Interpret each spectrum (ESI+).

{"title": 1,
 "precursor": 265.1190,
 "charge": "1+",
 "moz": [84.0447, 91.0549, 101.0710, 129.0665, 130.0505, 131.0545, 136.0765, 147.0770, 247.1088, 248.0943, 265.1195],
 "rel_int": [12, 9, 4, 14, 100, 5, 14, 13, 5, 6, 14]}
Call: Phenylacetylglutamine, C13H16N2O4, [M+H]+, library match (level 2). SMILES O=C(O)C(CCC(N)=O)NC(=O)Cc1ccccc1. (Organic acids and derivatives > Carboxylic acids and derivatives). Retention 156 s.
Peak formulas, by exact mass: 84.0447 = C4H6NO+ loss of C9H11NO3 | 91.0549 = C7H7+ benzyl/tropylium | 101.0710 = C4H9N2O+ loss of C9H8O3 | 129.0665 = C5H9N2O2+ loss of C8H8O2 | 130.0505 = C5H8NO3+ (*C(CCC(N)=O)C(=O)O) | 136.0765 = C8H10NO+ (*NC(=O)Cc1ccccc1) | 147.0770 = C5H11N2O3+ (*NC(CCC(N)=O)C(=O)O) | 247.1088 = C13H15N2O3+ loss of H2O | 265.1195 = C13H17N2O4+ precursor

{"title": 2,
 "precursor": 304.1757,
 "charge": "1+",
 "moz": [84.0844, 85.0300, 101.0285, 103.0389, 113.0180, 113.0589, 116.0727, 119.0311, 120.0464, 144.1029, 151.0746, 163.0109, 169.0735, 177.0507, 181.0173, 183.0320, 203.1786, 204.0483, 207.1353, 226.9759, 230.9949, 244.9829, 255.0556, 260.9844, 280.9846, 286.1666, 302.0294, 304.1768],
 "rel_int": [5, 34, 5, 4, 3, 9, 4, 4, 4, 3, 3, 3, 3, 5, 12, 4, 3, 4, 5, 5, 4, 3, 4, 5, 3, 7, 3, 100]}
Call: CAR 7:1;O2, C14H25NO6, [M+H]+; acylcarnitine by its class-specific fragments. Only the carbons, unsaturation and extra oxygens of the chain are known. Retention 159 s.
Peak formulas, by exact mass: 103.0389 = C4H7O3+ | 144.1029 = C7H14NO2+ loss of C7H12O4 | 169.0735 = C8H11NO3+• | 286.1666 = C14H24NO5+ loss of H2O | 304.1768 = C14H26NO6+ precursor

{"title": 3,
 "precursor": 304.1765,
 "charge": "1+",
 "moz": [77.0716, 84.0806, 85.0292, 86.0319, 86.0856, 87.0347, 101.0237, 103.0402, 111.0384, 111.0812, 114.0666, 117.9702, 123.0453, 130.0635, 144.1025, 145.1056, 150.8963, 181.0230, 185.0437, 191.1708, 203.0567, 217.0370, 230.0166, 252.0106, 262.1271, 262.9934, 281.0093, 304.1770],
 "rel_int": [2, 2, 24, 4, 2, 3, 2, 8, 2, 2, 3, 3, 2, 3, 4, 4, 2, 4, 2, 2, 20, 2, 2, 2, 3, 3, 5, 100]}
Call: [M+H]+ of CAR 7:1;O2, C14H25NO6 (rule-based lipid annotation). Retention 162 s.
Peak formulas, by exact mass: 84.0806 = C5H10N+ | 85.0292 = C4H5O2+ | 101.0237 = C4H5O3+ | 111.0812 = C7H11O+ loss of C7H15NO5 | 123.0453 = C7H7O2+ loss of C7H19NO4 | 144.1025 = C7H14NO2+ loss of C7H12O4 | 304.1770 = C14H26NO6+ precursor

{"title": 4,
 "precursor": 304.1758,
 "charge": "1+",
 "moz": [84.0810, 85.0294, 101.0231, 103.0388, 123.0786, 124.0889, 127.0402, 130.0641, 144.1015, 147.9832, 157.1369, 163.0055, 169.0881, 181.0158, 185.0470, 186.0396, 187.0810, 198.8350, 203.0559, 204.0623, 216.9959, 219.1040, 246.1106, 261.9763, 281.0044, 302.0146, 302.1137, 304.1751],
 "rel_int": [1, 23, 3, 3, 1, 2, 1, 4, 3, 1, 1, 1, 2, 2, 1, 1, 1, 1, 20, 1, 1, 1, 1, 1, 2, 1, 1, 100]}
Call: [M+H]+ of CAR 7:1;O2, C14H25NO6 (rule-based lipid annotation). Retention 163 s.
Peak formulas, by exact mass: 84.0810 = C5H10N+ | 85.0294 = C4H5O2+ | 101.0231 = C4H5O3+ | 103.0388 = C4H7O3+ | 127.0402 = C6H7O3+ loss of C8H19NO3 | 144.1015 = C7H14NO2+ loss of C7H12O4 | 203.0559 = C8H11O6+ loss of C6H15N | 304.1751 = C14H26NO6+ precursor

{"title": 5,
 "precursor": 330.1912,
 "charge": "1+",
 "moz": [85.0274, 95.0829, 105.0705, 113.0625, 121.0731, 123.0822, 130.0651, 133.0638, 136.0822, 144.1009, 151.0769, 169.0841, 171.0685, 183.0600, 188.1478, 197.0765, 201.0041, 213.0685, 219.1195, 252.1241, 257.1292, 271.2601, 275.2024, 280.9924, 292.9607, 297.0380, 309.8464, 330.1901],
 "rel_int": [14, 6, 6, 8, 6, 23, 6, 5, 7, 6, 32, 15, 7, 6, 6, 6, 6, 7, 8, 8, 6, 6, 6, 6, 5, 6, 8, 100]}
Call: Lipid: CAR 9:2;O2 (C16H27NO6, [M+H]+). The places of the oxygens and of any double bond are not determined. Retention 169 s.
Peak formulas, by exact mass: 105.0705 = C8H9+ | 130.0651 = C9H8N+ | 171.0685 = C11H9NO+• | 252.1241 = C13H18NO4+ loss of C3H10O2 | 330.1901 = C16H28NO6+ precursor

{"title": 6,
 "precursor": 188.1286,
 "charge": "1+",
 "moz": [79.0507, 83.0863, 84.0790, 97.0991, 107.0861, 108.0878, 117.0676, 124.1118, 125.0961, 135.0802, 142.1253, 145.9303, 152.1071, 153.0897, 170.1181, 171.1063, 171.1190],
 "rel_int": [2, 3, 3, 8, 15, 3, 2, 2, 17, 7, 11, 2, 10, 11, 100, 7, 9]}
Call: C9H18NO3+; most likely C9H17NO3 as [M+H]+. No structure assigned. Likely class: Fatty Acyls. Confidence 0.95. Retention 178 s.
Peak formulas, by exact mass: 107.0861 = C8H11+ loss of CH7NO3 | 125.0961 = C8H13O+ loss of CH5NO2 | 135.0802 = C9H11O+ loss of 2 H2O + NH3 | 152.1071 = C9H14NO+ loss of 2 H2O | 170.1181 = C9H16NO2+ loss of H2O
Candidates for C9H17NO3 [M+H]+, with the chance of each: 9-amino-9-oxononanoic acid, NC(=O)CCCCCCCC(=O)O (0.32) | 8-amino-7-oxononanoic acid, CC(N)C(=O)CCCCCC(=O)O (0.07) | 8-amino-2-methyl-8-oxooctanoic acid, CC(CCCCCC(N)=O)C(=O)O (0.05) | other (0.56)

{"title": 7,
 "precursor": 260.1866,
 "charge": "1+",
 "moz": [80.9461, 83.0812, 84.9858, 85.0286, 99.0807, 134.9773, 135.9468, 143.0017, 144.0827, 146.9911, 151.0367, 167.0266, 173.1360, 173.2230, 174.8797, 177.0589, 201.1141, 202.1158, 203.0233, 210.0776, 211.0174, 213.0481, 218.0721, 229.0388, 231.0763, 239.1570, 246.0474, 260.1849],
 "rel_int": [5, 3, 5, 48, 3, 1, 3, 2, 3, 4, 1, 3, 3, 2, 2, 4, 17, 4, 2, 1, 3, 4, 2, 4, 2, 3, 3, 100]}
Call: Ion formula C13H26NO4+; adduct and structure open. Confidence 0.98. Retention 188 s.
Peak formulas, by exact mass: 85.0286 = C4H5O2+ loss of C9H21NO2 | 99.0807 = C6H11O+ loss of C7H15NO3 | 260.1849 = C13H26NO4+ precursor

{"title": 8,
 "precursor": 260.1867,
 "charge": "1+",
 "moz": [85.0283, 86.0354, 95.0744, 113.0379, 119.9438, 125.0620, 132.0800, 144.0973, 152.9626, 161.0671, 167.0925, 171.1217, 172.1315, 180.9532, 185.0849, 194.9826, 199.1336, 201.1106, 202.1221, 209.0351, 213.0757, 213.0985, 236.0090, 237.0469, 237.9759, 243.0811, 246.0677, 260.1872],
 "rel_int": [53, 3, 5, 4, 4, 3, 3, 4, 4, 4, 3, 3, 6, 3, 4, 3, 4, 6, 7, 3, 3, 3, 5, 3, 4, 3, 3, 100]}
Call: Ion formula C13H26NO4+; adduct and structure open. Confidence 0.92. Retention 189 s.
Peak formulas, by exact mass: 85.0283 = C4H5O2+ loss of C9H21NO2 | 113.0379 = C9H5+ loss of C4H21NO4 | 199.1336 = C11H19O3+ loss of C2H7NO | 260.1872 = C13H26NO4+ precursor

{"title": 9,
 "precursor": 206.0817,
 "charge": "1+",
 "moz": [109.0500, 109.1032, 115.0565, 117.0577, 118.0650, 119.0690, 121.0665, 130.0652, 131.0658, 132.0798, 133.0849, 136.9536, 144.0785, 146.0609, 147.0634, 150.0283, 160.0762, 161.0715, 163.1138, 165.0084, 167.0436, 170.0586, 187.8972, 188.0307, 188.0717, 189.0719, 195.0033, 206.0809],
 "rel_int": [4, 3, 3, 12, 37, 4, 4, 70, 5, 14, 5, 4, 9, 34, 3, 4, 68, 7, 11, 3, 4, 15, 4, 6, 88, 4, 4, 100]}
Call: Putatively Indolelactic acid (C11H11NO3, [M+H]+): O=C(O)C(O)Cc1c[nH]c2ccccc12. Class: Indoles and derivatives. Retention 194 s.
Peak formulas, by exact mass: 117.0577 = C8H7N+• | 118.0650 = C8H8N+ (*c1c[nH]c2ccccc12) | 130.0652 = C9H8N+ indolylmethyl (quinolinium) | 146.0609 = C9H8NO+ loss of C2H4O2 | 160.0762 = C10H10NO+ loss of CH2O2 | 188.0717 = C11H10NO2+ loss of H2O | 206.0809 = C11H12NO3+ precursor

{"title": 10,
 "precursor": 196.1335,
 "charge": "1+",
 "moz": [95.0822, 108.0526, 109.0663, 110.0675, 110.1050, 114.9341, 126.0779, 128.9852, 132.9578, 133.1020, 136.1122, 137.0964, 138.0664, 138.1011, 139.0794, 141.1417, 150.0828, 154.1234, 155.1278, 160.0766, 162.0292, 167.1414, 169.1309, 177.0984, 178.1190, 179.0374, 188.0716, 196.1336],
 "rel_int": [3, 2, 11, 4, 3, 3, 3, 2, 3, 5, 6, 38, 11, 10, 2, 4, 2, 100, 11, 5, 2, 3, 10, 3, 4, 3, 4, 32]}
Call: Ion formula C11H18NO2+; adduct and structure open. Confidence 0.99. Retention 194 s.
Peak formulas, by exact mass: 133.1020 = C10H13+ loss of CH5NO2 | 136.1122 = C9H14N+ loss of C2H4O2 | 137.0964 = C9H13O+ loss of C2H5NO | 154.1234 = C9H16NO+ loss of C2H2O | 196.1336 = C11H18NO2+ precursor

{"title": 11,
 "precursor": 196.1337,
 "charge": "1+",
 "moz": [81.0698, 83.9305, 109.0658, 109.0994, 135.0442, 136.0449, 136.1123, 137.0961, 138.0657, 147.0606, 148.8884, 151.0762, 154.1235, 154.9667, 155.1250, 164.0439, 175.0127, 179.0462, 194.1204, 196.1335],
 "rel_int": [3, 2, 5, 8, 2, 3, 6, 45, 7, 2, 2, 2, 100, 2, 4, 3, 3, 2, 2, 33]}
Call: Ion formula C11H18NO2+; adduct and structure open. Confidence 1.00. Retention 195 s.
Peak formulas, by exact mass: 109.0658 = C7H9O+ loss of C4H9NO | 136.1123 = C9H14N+ loss of C2H4O2 | 137.0961 = C9H13O+ loss of C2H5NO | 154.1235 = C9H16NO+ loss of C2H2O | 196.1335 = C11H18NO2+ precursor

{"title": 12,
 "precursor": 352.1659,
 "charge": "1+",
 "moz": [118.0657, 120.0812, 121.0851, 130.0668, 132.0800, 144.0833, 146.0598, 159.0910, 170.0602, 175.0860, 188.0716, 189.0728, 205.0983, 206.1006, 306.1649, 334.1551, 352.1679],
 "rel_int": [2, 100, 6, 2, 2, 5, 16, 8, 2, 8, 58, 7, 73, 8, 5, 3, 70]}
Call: [M+H]+ of H-phe-trp-oh (C20H21N3O3); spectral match. NC(Cc1ccccc1)C(=O)NC(Cc1c[nH]c2ccccc12)C(=O)O A positional isomer or stereoisomer could give the same spectrum. Class: Carboxylic acids and derivatives. Retention 201 s.
Peak formulas, by exact mass: 120.0812 = C8H10N+ phenylalanine immonium | 146.0598 = C9H8NO+ | 175.0860 = C10H11N2O+ loss of C10H11NO2 | 188.0716 = C11H10NO2+ (*C(Cc1c[nH]c2ccccc12)C(=O)O) | 205.0983 = C11H13N2O2+ (*NC(Cc1c[nH]c2ccccc12)C(=O)O) | 352.1679 = C20H22N3O3+ precursor

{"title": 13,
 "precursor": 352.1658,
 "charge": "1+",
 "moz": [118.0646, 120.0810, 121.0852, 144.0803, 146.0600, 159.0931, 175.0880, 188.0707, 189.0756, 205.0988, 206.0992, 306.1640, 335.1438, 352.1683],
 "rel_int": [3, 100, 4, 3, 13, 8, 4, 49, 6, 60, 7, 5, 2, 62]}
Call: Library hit: H-phe-trp-oh; C20H21N3O3; [M+H]+; C(=O)(NC(Cc1c[nH]c2ccccc12)C(=O)O)C(N)Cc1ccccc1. Compound class: Carboxylic acids and derivatives. Retention 202 s.
Peak formulas, by exact mass: 120.0810 = C8H10N+ phenylalanine immonium | 146.0600 = C9H8NO+ | 175.0880 = C10H11N2O+ loss of C10H11NO2 | 188.0707 = C11H10NO2+ (*C(Cc1c[nH]c2ccccc12)C(=O)O) | 352.1683 = C20H22N3O3+ precursor

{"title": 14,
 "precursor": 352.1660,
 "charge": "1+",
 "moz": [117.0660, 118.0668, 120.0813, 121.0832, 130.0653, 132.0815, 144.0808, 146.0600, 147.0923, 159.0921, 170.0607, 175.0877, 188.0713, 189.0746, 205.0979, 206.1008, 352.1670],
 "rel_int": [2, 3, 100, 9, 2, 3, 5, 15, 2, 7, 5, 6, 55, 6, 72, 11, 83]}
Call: C20H21N3O3, seen as [M+H]+. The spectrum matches H-phe-trp-oh, NC(Cc1ccccc1)C(=O)NC(Cc1c[nH]c2ccccc12)C(=O)O (MSI level 2). Class: Organic acids and derivatives > Carboxylic acids and derivatives. Retention 203 s.
Peak formulas, by exact mass: 120.0813 = C8H10N+ phenylalanine immonium | 130.0653 = C9H8N+ indolylmethyl (quinolinium) | 132.0815 = C9H10N+ (*Cc1c[nH]c2ccccc12) | 144.0808 = C10H10N+ | 146.0600 = C9H8NO+ | 147.0923 = C9H11N2+ | 159.0921 = C10H11N2+ tryptophan immonium | 175.0877 = C10H11N2O+ loss of C10H11NO2 | 188.0713 = C11H10NO2+ (*C(Cc1c[nH]c2ccccc12)C(=O)O) | 205.0979 = C11H13N2O2+ (*NC(Cc1c[nH]c2ccccc12)C(=O)O) | 352.1670 = C20H22N3O3+ precursor

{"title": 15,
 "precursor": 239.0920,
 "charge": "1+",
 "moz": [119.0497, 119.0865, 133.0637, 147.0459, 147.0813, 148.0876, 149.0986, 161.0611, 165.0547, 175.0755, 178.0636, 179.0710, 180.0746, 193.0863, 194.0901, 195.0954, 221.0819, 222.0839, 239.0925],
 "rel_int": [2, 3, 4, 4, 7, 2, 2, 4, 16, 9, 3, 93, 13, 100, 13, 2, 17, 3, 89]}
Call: C12H15O5+; most likely C12H14O5 as [M+H]+. No structure assigned. Confidence 0.79. Retention 206 s.
Peak formulas, by exact mass: 147.0813 = C10H11O+ loss of C2H4O4 | 165.0547 = C9H9O3+ loss of C3H6O2 | 175.0755 = C11H11O2+ loss of CH2O2 + H2O | 179.0710 = C10H11O3+ loss of C2H4O2 | 193.0863 = C11H13O3+ loss of CH2O2 | 221.0819 = C12H13O4+ loss of H2O | 239.0925 = C12H15O5+ precursor
Candidates for C12H14O5 [M+H]+, with the chance of each: 3-carboxy-4-methyl-5-propylene-2-furanpropanoic acid, CC=Cc1oc(CCC(=O)O)c(C(=O)O)c1C (0.32) | 3,4-dimethyl-5-carboxyethyl-2-furanacrylic acid, Cc1c(C=CC(=O)O)oc(CCC(=O)O)c1C (0.05) | other (0.63)

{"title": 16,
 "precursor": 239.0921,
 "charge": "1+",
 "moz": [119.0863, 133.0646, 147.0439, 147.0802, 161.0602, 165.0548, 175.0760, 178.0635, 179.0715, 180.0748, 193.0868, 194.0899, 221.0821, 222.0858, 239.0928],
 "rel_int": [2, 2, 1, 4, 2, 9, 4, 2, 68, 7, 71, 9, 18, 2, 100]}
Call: Level 3: related to the [M+H]+ ion of 7,8-dihydroxy-3,5,7-trimethyl-8H-isochromen-6-one, CC1=CC2=C(C)C(=O)C(C)(O)C(O)C2=CO1, with +O (+15.9949 Da). That gives C12H14O5 ([M+H]+). Treat the relationship as a lead only. Retention 207 s.
Peak formulas, by exact mass: 119.0863 = C9H11+ loss of C3H4O5 | 133.0646 = C9H9O+ loss of C3H6O4 | 147.0439 = C9H7O2+ loss of C3H8O3 | 147.0802 = C10H11O+ loss of C2H4O4 | 161.0602 = C10H9O2+ loss of C2H6O3 | 175.0760 = C11H11O2+ loss of CH2O2 + H2O | 179.0715 = C10H11O3+ loss of C2H4O2 | 193.0868 = C11H13O3+ loss of CH2O2 | 221.0821 = C12H13O4+ loss of H2O | 239.0928 = C12H15O5+ precursor

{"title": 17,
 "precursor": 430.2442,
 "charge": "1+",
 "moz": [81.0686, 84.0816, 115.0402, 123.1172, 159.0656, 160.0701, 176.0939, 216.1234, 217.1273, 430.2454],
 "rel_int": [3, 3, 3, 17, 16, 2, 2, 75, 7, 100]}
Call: C21H36NO8+; most likely C21H35NO8 as [M+H]+. No structure assigned. Likely class: Carboxylic acids and derivatives. Confidence 0.96. Retention 211 s.
Peak formulas, by exact mass: 84.0816 = C5H10N+ | 123.1172 = C9H15+ | 159.0656 = C7H11O4+ | 216.1234 = C10H18NO4+ | 430.2454 = C21H36NO8+ precursor
Candidates for C21H35NO8 [M+H]+, with the chance of each: COC(=O)CCC(=O)OCCN1C(C)(C)CC(OC(=O)CCC(=O)OC)CC1(C)C (0.54) | other (0.46)

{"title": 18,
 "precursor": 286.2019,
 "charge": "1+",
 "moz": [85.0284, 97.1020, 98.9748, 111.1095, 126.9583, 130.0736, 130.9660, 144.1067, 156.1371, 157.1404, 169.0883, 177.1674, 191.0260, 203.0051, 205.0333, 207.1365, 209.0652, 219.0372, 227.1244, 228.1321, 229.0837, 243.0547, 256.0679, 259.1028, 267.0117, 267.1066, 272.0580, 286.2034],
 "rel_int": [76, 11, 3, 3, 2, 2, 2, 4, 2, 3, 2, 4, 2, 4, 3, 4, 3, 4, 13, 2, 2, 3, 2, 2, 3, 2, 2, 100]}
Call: Ion formula C15H28NO4+; adduct and structure open. Likely class: Fatty Acyls. Confidence 0.99. Retention 230 s.
Peak formulas, by exact mass: 85.0284 = C4H5O2+ | 97.1020 = C7H13+ loss of C8H15NO4 | 286.2034 = C15H28NO4+ precursor

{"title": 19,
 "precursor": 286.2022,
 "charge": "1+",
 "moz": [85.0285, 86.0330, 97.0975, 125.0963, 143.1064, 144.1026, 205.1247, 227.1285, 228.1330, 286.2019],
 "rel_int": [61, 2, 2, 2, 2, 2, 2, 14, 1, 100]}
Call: acylcarnitine; CAR 8:1; C15H27NO4; [M+H]+. The chain is known only by its carbons and double bonds. Retention 231 s.
Peak formulas, by exact mass: 85.0285 = C4H5O2+ | 227.1285 = C12H19O4+ loss of C3H9N | 286.2019 = C15H28NO4+ precursor

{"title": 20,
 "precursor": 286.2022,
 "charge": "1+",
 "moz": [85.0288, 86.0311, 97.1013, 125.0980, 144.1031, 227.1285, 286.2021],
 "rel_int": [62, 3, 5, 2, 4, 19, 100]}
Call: Ion formula C15H28NO4+; adduct and structure open. Likely class: Fatty Acyls. Confidence 1.00. Retention 232 s.
Peak formulas, by exact mass: 85.0288 = C4H5O2+ | 97.1013 = C7H13+ loss of C8H15NO4 | 144.1031 = C7H14NO2+ loss of C8H14O2 | 227.1285 = C12H19O4+ loss of C3H9N | 286.2021 = C15H28NO4+ precursor

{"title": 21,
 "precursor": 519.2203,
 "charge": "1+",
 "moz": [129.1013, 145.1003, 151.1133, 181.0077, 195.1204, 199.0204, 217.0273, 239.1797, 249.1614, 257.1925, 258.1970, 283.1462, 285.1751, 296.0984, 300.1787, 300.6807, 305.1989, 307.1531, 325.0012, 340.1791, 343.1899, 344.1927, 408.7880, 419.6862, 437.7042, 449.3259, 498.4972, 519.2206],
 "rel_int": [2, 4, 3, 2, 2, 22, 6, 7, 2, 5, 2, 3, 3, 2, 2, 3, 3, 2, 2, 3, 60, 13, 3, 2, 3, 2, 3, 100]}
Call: Ion formula C25H36NaO10+; adduct and structure open. Confidence 0.92. Retention 246 s.
Peak formulas, by exact mass: 239.1797 = C18H23+ | 307.1531 = C15H24NaO5+ | 343.1899 = C19H28NaO4+ loss of C6H8O6 | 519.2206 = C25H36NaO10+ precursor

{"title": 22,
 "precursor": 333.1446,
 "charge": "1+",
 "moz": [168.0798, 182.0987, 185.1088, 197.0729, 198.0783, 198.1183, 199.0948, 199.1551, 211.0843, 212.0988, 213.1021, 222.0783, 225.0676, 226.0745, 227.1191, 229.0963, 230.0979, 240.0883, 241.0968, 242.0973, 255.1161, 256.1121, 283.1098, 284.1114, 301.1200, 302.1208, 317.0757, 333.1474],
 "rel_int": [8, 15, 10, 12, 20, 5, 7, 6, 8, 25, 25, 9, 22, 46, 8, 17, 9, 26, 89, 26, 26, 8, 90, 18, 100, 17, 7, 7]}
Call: C17H21N2O5+; most likely C17H20N2O5 as [M+H]+. No structure assigned. Confidence 0.93. Retention 248 s.
Peak formulas, by exact mass: 198.0783 = C12H10N2O+• | 213.1021 = C13H13N2O+ loss of C4H8O4 | 226.0745 = C13H10N2O2+• | 227.1191 = C14H15N2O+ loss of C3H6O4 | 240.0883 = C11H14NO5+ loss of C6H7N | 241.0968 = C14H13N2O2+ loss of C3H8O3 | 301.1200 = C16H17N2O4+ loss of CH4O | 333.1474 = C17H21N2O5+ precursor

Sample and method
Organism or sample type: Homo sapiens
Acquired on: maXis 4G
Preparation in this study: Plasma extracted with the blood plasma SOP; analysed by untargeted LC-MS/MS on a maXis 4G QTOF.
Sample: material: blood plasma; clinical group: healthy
Data set: Nobel twin study blood plasma
Tags: blood, serum, twins, NAFLD, Cirrhosis
